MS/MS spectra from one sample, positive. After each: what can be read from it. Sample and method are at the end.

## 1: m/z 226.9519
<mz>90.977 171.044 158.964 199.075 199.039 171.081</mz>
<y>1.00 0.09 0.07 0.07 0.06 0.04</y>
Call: No annotation. Observed at 10.0 min.

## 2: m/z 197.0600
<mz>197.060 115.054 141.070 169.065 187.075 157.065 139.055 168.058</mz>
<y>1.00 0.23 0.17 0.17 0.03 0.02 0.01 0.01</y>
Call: Composition C13H9O2+; not identified further. Observed at 10.0 min.
Peaks:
- 115.054 = C9H7+ (C4H2O2 lost)
- 139.055 = C11H7+ (C2H2O2 lost)
- 141.070 = C11H9+ (C2O2 lost)
- 169.065 = C12H9O+ (CO lost)
- 197.060 = C13H9O2+ precursor

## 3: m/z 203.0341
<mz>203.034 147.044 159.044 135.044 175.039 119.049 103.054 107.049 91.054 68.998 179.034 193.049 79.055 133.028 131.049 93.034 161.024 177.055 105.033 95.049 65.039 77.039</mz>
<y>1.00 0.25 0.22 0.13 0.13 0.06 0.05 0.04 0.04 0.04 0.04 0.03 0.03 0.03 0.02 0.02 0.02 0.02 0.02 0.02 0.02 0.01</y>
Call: Composition C11H7O4+; not identified further. Observed at 10.4 min.
Peaks:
- 68.998 = C3HO2+
- 103.054 = C8H7+ (C3O4 lost)
- 105.033 = C7H5O+ (C4H2O3 lost)
- 119.049 = C8H7O+ (C3O3 lost)
- 131.049 = C9H7O+ (C2O3 lost)
- 133.028 = C8H5O2+ (C3H2O2 lost)
- 147.044 = C9H7O2+ (C2O2 lost)
- 159.044 = C10H7O2+ (CO2 lost)
- 161.024 = C9H5O3+ (C2H2O lost)
- 175.039 = C10H7O3+ (CO lost)
- 203.034 = C11H7O4+ precursor

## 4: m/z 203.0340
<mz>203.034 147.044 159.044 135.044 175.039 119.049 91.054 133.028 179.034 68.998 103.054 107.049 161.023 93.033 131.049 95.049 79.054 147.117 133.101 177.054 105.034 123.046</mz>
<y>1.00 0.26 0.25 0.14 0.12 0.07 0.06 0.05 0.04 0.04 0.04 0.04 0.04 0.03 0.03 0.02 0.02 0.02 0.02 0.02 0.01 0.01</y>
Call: Composition C11H7O4+; not identified further. Observed at 11.3 min.
Peaks:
- 68.998 = C3HO2+
- 103.054 = C8H7+ (C3O4 lost)
- 105.034 = C7H5O+ (C4H2O3 lost)
- 119.049 = C8H7O+ (C3O3 lost)
- 131.049 = C9H7O+ (C2O3 lost)
- 133.028 = C8H5O2+ (C3H2O2 lost)
- 147.044 = C9H7O2+ (C2O2 lost)
- 159.044 = C10H7O2+ (CO2 lost)
- 161.023 = C9H5O3+ (C2H2O lost)
- 175.039 = C10H7O3+ (CO lost)
- 203.034 = C11H7O4+ precursor

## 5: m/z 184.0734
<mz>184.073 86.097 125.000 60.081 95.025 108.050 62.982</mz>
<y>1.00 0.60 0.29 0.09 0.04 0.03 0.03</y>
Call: Best structure, with high confidence: Phosphocholine, C[N+](C)(C)CCOP(=O)([O-])O (C5H15NO4P, [M]+). Observed at 11.4 min.
Peaks:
- 60.081 = C3H10N+ protonated trimethylamine
- 86.097 = C5H12N+ (H3PO4 lost)
- 125.000 = C2H6O4P+ (C3H9N lost)
- 184.073 = C5H15NO4P+ precursor
Chance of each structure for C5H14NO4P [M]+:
- Phosphocholine, C[N+](C)(C)CCOP(=O)([O-])O 95%
- something else 5%

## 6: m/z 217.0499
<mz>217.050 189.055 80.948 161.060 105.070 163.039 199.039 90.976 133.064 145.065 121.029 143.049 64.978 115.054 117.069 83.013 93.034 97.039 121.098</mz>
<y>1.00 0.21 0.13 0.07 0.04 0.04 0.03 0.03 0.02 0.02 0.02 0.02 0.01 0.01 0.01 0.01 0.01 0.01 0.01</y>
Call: Composition C12H9O4+; not identified further. Observed at 11.8 min.
Peaks:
- 83.013 = C4H3O2+
- 93.034 = C6H5O+
- 115.054 = C9H7+
- 117.069 = C9H9+ (C3O4 lost)
- 121.029 = C7H5O2+ (C5H4O2 lost)
- 133.064 = C9H9O+ (C3O3 lost)
- 143.049 = C10H7O+ (C2H2O3 lost)
- 145.065 = C10H9O+ (C2O3 lost)
- 161.060 = C10H9O2+ (C2O2 lost)
- 163.039 = C9H7O3+ (C3H2O lost)
- 189.055 = C11H9O3+ (CO lost)
- 199.039 = C12H7O3+ (H2O lost)
- 217.050 = C12H9O4+ precursor

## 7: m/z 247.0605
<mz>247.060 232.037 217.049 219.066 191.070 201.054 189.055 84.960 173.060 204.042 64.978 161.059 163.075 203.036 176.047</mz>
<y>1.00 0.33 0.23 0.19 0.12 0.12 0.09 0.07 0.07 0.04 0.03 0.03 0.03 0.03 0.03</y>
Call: Ion C13H11O5+, likely [M+H]+ of C13H10O5; structure open. Observed at 11.8 min.
Peaks:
- 161.059 = C10H9O2+ (C3H2O3 lost)
- 163.075 = C10H11O2+ (C3O3 lost)
- 173.060 = C11H9O2+ (C2H2O3 lost)
- 189.055 = C11H9O3+ (C2H2O2 lost)
- 191.070 = C11H11O3+ (C2O2 lost)
- 201.054 = C12H9O3+ (CH2O2 lost)
- 204.042 = C11H8O4+•
- 217.049 = C12H9O4+ (CH2O lost)
- 219.066 = C12H11O4+ (CO lost)
- 232.037 = C12H8O5+•
- 247.060 = C13H11O5+ precursor

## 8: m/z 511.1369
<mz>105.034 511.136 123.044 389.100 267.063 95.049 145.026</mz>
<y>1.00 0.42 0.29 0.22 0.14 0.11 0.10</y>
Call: Ion C28H24NaO8+, likely [M+Na]+ of C28H24O8; structure open. Class: Benzene and substituted derivatives. Observed at 12.0 min.
Peaks:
- 95.049 = C6H7O+
- 105.034 = C7H5O+
- 123.044 = C7H7O2+
- 145.026 = C7H6NaO2+
- 267.063 = C14H12NaO4+
- 389.100 = C21H18NaO6+
- 511.136 = C28H24NaO8+ precursor
Chance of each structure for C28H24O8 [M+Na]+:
- O=C(OCC1=CC(OC(=O)c2ccccc2)C(O)C(OC(=O)c2ccccc2)C1O)c1ccccc1 23%
- O=C(OCC1=CC(O)C(O)C(OC(=O)c2ccccc2)C1OC(=O)c1ccccc1)c1ccccc1 12%
- O=C(OCC1=CC(OC(=O)c2ccccc2)C(OC(=O)c2ccccc2)C(O)C1O)c1ccccc1 9%
- O=C(OCC(OC(=O)c1ccccc1)C1C(=O)CC(O)C1OC(=O)c1ccccc1)c1ccccc1 3%
- something else 53%

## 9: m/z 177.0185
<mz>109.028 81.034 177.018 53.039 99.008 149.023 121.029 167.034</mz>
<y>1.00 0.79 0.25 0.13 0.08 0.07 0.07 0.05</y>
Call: Composition C9H5O4+; not identified further. Observed at 12.2 min.
Peaks:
- 121.029 = C7H5O2+ (C2O2 lost)
- 149.023 = C8H5O3+ (CO lost)
- 177.018 = C9H5O4+ precursor

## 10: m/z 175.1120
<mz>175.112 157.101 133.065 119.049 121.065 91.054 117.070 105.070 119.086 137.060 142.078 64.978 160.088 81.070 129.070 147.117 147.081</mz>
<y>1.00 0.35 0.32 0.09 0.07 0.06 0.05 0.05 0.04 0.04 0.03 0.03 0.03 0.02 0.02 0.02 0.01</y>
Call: Composition C12H15O+; not identified further. Observed at 12.3 min.
Peaks:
- 81.070 = C6H9+ (C6H6O lost)
- 91.054 = C7H7+ (C5H8O lost)
- 105.070 = C8H9+ (C4H6O lost)
- 117.070 = C9H9+ (C3H6O lost)
- 119.049 = C8H7O+ (C4H8 lost)
- 119.086 = C9H11+ (C3H4O lost)
- 121.065 = C8H9O+ (C4H6 lost)
- 129.070 = C10H9+ (C2H6O lost)
- 133.065 = C9H9O+ (C3H6 lost)
- 147.081 = C10H11O+ (C2H4 lost)
- 147.117 = C11H15+ (CO lost)
- 157.101 = C12H13+ (H2O lost)
- 175.112 = C12H15O+ precursor

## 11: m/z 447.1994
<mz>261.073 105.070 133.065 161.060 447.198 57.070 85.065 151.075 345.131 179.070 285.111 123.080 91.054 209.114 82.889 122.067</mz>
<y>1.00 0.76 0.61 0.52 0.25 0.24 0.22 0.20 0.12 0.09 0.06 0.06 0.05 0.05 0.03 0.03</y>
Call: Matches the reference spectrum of Didrovaltrate. Formula C22H32O8, ion [M+Na]+, structure CC(=O)OC1CC2C(COC(=O)CC(C)C)=COC(OC(=O)CC(C)C)C2C12CO2. Belongs to Prenol lipids. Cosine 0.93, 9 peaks. Observed at 12.5 min.
Peaks:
- 57.070 = C4H9+ (piece *CC(C)C)
- 85.065 = C5H9O+ (piece *C(=O)CC(C)C)
- 105.070 = C8H9+
- 133.065 = C9H9O+
- 151.075 = C9H11O2+
- 161.060 = C10H9O2+
- 261.073 = C12H14NaO5+
- 345.131 = C17H22NaO6+
- 447.198 = C22H32NaO8+ precursor

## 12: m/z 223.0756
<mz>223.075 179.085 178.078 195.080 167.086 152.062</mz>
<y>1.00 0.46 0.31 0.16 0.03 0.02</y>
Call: Composition C15H11O2+; not identified further. Observed at 12.6 min.
Peaks:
- 167.086 = C13H11+ (C2O2 lost)
- 178.078 = C14H10+•
- 179.085 = C14H11+ (CO2 lost)
- 195.080 = C14H11O+ (CO lost)
- 223.075 = C15H11O2+ precursor

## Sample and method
Mass spectrometer: Q Exactive
Method: ddMS2 collision energy 60 eV with in-source fragmentation
Material: NIH natural products library pooled plates 8, 10, 18, 20, 28
Run type: standard
Title: IIN - Benchmarking dataset - NIH Natural Products - Dilutions and in-source fragmentation experiments
MassIVE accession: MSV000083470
